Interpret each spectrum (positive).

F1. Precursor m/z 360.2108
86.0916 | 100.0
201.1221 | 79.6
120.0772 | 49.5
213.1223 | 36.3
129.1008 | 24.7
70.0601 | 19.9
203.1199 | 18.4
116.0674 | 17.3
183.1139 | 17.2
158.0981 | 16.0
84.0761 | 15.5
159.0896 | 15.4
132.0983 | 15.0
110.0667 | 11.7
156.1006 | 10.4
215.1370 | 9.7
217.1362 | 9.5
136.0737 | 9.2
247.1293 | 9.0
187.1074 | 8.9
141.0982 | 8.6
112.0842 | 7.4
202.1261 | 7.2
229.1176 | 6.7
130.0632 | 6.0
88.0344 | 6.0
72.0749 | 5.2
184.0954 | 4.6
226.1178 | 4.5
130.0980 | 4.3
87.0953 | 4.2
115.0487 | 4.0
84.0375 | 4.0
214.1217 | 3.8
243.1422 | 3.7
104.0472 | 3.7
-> Unassigned. RT 221 s.

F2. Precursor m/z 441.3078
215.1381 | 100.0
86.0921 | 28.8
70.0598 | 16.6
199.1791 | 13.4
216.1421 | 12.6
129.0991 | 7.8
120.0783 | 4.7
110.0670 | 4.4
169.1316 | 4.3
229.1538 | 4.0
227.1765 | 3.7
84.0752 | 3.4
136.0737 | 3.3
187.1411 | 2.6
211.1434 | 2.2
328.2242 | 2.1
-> C22H41N4O5+; most likely C22H40N4O5 as [M+H]+. No structure assigned. (p = 0.95). RT 231 s.
Ranked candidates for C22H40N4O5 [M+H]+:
  CCC(C)C(NC(=O)C(N)CC(C)C)C(=O)N1CCCC1C(=O)NC(C(=O)O)C(C)C (in silico) (5%)
  CC(C)CC(N)C(=O)NC(CC(C)C)C(=O)N1CCCC1C(=O)NC(C(=O)O)C(C)C (in silico) (4%)
  CCC(C)C(N)C(=O)NC(C(=O)N1CCCC1C(=O)NC(C(=O)O)C(C)C)C(C)CC (in silico) (3%)
  CCC(C)C(N)C(=O)NC(CC(C)C)C(=O)N1CCCC1C(=O)NC(C(=O)O)C(C)C (in silico) (3%)
  other (85%)
Fragment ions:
  199.1791 C11H23N2O+
  215.1381 C10H19N2O3+
  229.1538 C11H21N2O3+

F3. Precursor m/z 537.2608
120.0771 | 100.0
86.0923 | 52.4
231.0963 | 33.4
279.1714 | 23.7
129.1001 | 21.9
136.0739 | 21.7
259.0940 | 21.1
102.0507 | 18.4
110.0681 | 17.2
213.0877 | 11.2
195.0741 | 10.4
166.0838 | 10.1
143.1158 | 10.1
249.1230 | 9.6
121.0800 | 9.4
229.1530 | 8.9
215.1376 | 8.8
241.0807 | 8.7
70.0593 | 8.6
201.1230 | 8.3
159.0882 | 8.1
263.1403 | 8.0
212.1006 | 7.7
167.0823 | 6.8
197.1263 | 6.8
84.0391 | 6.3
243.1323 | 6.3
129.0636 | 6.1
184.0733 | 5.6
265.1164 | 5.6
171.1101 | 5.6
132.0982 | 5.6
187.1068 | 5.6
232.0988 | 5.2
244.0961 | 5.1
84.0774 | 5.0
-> Ion formula C25H37N4O9+; adduct and structure open. (p = 0.94). RT 231 s.
Fragment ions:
  159.0882 C5H11N4O2+
  187.1068 C8H15N2O3+
  213.0877 C9H13N2O4+
  215.1376 C10H19N2O3+
  229.1530 C11H21N2O3+
  231.0963 C9H15N2O5+
  241.0807 C10H13N2O5+
  243.1323 C11H19N2O4+
  244.0961 C14H14NO3+
  249.1230 C13H17N2O3+
  259.0940 C13H13N3O3+•
  265.1164 C13H17N2O4+
  279.1714 C18H21N3+•

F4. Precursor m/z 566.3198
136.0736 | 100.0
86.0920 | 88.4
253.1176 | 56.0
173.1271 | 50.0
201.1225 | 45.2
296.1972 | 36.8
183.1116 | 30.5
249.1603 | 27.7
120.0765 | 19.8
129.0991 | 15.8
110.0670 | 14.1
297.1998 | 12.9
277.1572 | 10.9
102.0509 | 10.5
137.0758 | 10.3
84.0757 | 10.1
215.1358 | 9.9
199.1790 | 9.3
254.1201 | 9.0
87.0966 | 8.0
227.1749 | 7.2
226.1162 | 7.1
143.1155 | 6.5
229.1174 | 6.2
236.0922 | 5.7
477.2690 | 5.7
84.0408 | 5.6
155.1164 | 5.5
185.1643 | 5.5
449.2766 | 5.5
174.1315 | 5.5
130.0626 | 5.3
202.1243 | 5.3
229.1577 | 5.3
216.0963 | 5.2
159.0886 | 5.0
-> C27H44N5O8+; most likely C27H43N5O8 as [M+H]+. No structure assigned. (p = 0.93). RT 235 s.
Ranked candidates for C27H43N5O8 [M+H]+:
  CC(C)CC(N)C(=O)NC(CO)C(=O)NC(CC(C)C)C(=O)NC(Cc1ccc(O)cc1)C(=O)NC(C)C(=O)O (8%)
  CC(C)CC(NC(=O)C(N)CO)C(=O)NC(CC(C)C)C(=O)NC(Cc1ccc(O)cc1)C(=O)NC(C)C(=O)O (in silico) (4%)
  other (88%)
Fragment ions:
  183.1116 C9H15N2O2+
  185.1643 C10H21N2O+
  216.0963 C8H14N3O4+
  227.1749 C12H23N2O2+
  229.1174 C10H17N2O4+
  229.1577 C16H21O+
  249.1603 C14H21N2O2+
  253.1176 C12H17N2O4+
  277.1572 C20H21O+
  296.1972 C15H26N3O3+
  449.2766 C23H37N4O5+
  477.2690 C24H37N4O6+ loss of C3H7NO2

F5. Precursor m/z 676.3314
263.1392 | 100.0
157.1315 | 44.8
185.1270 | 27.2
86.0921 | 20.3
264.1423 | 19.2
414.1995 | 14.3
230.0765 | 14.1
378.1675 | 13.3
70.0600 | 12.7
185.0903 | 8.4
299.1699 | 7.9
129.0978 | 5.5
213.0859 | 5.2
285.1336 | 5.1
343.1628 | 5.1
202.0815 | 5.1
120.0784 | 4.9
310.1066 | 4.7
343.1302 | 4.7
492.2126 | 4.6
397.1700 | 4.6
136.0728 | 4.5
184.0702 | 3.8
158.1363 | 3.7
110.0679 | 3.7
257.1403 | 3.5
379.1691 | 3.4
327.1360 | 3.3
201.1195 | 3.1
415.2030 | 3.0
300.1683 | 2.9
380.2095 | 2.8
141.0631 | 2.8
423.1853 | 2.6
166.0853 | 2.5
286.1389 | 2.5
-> C31H46N7O10+; most likely C31H45N7O10 as [M+H]+. No structure assigned. Class: Peptidomimetics. (p = 0.95). RT 237 s.
Fragment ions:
  202.0815 C7H12N3O4+
  213.0859 C9H13N2O4+
  230.0765 C8H12N3O5+
  263.1392 C14H19N2O3+
  397.1700 C17H25N4O7+

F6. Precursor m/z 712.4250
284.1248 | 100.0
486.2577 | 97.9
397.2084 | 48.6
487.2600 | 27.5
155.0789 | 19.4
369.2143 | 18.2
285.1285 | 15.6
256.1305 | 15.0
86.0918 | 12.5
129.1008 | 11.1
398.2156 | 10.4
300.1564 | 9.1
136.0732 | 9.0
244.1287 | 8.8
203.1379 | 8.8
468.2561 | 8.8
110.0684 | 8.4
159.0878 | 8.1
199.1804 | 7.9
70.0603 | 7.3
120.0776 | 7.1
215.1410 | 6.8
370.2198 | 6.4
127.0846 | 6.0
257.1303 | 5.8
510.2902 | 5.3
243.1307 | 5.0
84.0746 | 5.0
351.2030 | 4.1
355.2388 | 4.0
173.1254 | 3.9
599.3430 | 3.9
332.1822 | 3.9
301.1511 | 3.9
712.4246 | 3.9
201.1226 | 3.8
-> C33H58N7O10+; most likely C33H57N7O10 as [M+H]+. No structure assigned. (p = 0.90). RT 242 s.
Fragment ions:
  155.0789 C5H9N5O+•
  159.0878 C5H11N4O2+
  199.1804 C11H23N2O+
  203.1379 C9H19N2O3+
  243.1307 C6H19N4O6+
  256.1305 C12H14N7+
  257.1303 C20H17+
  351.2030 C17H27N4O4+
  397.2084 C18H29N4O6+
  486.2577 C21H36N5O8+
  712.4246 C33H58N7O10+ precursor

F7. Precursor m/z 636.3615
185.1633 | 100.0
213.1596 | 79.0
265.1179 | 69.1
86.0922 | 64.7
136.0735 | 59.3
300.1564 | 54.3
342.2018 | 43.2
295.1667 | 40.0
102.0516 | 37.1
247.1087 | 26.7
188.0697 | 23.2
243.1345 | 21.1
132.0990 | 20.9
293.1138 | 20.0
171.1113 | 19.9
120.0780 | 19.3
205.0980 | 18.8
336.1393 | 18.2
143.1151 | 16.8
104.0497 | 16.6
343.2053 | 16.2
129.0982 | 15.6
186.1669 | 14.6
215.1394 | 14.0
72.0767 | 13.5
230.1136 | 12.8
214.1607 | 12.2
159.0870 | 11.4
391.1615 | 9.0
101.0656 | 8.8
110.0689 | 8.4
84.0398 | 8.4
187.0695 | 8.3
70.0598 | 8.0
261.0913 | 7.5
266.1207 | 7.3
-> C31H50N5O9+; most likely C31H49N5O9 as [M+H]+. No structure assigned. (p = 0.93). RT 252 s.
Fragment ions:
  104.0497 C7H6N+
  159.0870 C5H11N4O2+
  188.0697 C11H10NO2+
  213.1596 C11H21N2O2+
  215.1394 C10H19N2O3+
  230.1136 C9H16N3O4+
  243.1345 C11H19N2O4+
  247.1087 C16H13N3+•
  265.1179 C13H17N2O4+
  293.1138 C14H17N2O5+
  295.1667 C18H21N3O+•
  342.2018 C16H28N3O5+
  391.1615 C18H23N4O6+

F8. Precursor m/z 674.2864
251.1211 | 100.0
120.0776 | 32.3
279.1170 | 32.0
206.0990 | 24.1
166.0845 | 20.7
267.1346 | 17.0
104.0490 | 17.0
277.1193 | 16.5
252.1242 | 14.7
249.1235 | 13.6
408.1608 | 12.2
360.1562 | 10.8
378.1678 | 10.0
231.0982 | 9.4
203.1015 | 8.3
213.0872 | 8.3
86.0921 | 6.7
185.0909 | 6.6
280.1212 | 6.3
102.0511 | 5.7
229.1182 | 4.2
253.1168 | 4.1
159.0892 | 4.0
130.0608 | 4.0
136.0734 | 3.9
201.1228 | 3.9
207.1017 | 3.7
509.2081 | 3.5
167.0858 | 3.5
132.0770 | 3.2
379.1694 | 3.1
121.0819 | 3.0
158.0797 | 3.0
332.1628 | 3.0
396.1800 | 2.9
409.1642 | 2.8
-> C32H44N5O9S+; most likely C32H43N5O9S as [M+H]+. No structure assigned. (p = 0.97). RT 254 s.
Ranked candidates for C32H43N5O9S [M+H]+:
  CSCCC(N)C(=O)NC(Cc1ccccc1)C(=O)NC(CCC(=O)O)C(=O)NC(C(=O)NC(Cc1ccccc1)C(=O)O)C(C)O (in silico) (18%)
  other (82%)
Fragment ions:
  104.0490 C7H6N+
  130.0608 C4H8N3O2+
  166.0845 C7H10N4O+•
  185.0909 C8H13N2O3+
  203.1015 C8H15N2O4+
  206.0990 C12H16NS+
  213.0872 C9H13N2O4+
  229.1182 C10H17N2O4+
  231.0982 C9H15N2O5+
  249.1235 C13H17N2O3+
  251.1211 C13H19N2OS+
  253.1168 C12H17N2O4+
  267.1346 C13H19N2O4+
  408.1608 C24H26NO3S+

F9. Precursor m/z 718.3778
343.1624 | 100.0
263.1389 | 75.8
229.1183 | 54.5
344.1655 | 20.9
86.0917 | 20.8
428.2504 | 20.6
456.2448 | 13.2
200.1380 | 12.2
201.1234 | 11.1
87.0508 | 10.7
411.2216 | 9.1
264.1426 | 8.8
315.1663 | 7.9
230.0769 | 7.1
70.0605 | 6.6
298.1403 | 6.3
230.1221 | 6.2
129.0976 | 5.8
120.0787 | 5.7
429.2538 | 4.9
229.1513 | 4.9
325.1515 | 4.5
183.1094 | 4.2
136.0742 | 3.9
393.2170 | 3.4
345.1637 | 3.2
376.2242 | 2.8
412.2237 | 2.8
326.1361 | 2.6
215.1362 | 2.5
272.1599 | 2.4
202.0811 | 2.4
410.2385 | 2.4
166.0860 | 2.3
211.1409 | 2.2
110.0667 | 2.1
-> C34H52N7O10+; most likely C34H51N7O10 as [M+H]+. No structure assigned. (p = 0.92). RT 262 s.
Fragment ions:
  183.1094 C4H15N4O4+
  200.1380 C9H18N3O2+
  263.1389 C14H19N2O3+
  315.1663 C13H23N4O5+
  456.2448 C20H34N5O7+

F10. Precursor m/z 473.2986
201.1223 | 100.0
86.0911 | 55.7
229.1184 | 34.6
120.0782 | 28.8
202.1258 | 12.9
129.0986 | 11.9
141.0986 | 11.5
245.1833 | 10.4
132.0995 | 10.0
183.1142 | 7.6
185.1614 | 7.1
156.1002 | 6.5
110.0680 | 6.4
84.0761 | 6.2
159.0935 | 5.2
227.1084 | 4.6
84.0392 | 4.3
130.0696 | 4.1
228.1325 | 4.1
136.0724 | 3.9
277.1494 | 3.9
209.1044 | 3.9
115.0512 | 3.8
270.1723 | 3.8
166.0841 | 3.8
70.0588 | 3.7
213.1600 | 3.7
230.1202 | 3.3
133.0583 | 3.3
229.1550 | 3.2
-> Ion formula C22H41N4O7+; adduct and structure open. May be an in-source fragment. (p = 0.93). RT 265 s.
Fragment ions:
  228.1325 C10H18N3O3+
  229.1184 C10H17N2O4+

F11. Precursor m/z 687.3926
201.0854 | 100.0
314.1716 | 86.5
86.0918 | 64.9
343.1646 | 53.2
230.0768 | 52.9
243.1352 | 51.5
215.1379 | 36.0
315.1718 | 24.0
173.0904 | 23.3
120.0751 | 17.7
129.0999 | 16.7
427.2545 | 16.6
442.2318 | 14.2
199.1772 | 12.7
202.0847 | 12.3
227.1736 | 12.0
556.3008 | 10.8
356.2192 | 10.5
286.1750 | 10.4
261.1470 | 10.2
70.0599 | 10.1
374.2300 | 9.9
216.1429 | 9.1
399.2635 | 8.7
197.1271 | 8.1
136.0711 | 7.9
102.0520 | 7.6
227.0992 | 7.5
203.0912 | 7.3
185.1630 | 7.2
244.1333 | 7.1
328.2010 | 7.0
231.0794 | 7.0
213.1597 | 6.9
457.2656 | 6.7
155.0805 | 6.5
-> C31H55N6O11+; most likely C31H54N6O11 as [M+H]+. No structure assigned. (p = 0.94). RT 268 s.
Fragment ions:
  155.0805 C7H11N2O2+
  197.1271 C10H17N2O2+
  213.1597 C11H21N2O2+
  215.1379 C10H19N2O3+
  230.0768 C8H12N3O5+
  243.1352 C12H15N6+
  244.1333 C15H18NO2+
  261.1470 C16H21O3+
  286.1750 C13H24N3O4+
  328.2010 C19H26N3O2+
  399.2635 C24H35N2O3+
  442.2318 C21H34N2O8+•
  556.3008 C30H42N3O7+

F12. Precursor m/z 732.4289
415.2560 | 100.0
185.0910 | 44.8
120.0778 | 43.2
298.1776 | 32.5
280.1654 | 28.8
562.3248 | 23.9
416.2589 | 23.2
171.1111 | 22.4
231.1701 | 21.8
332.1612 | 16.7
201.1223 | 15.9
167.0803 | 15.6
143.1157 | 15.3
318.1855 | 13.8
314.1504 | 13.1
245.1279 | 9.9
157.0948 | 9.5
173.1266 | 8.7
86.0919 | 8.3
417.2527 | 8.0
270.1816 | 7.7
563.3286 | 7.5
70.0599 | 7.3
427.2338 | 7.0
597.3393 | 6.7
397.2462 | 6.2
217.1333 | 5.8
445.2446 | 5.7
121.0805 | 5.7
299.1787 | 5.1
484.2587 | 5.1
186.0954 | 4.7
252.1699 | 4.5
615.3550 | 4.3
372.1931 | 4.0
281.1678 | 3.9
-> C36H58N7O9+; most likely C36H57N7O9 as [M+H]+. No structure assigned. (p = 0.92). RT 278 s.
Fragment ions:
  167.0803 C8H11N2O2+
  185.0910 C8H13N2O3+
  217.1333 C13H17N2O+
  231.1701 C11H23N2O3+
  245.1279 C14H17N2O2+
  252.1699 C13H22N3O2+
  270.1816 C13H24N3O3+
  280.1654 C14H22N3O3+
  318.1855 C22H24NO+

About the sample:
Organism: Homo sapiens
Instrument: maXis
This injection: method: Bruker maXis Impact II, C18 reversed-phase LC-MS/MS; material: sputum; extract: ethyl acetate and methanol; clinical group: cystic fibrosis
Title: Longitudinal CF Sputum Samples
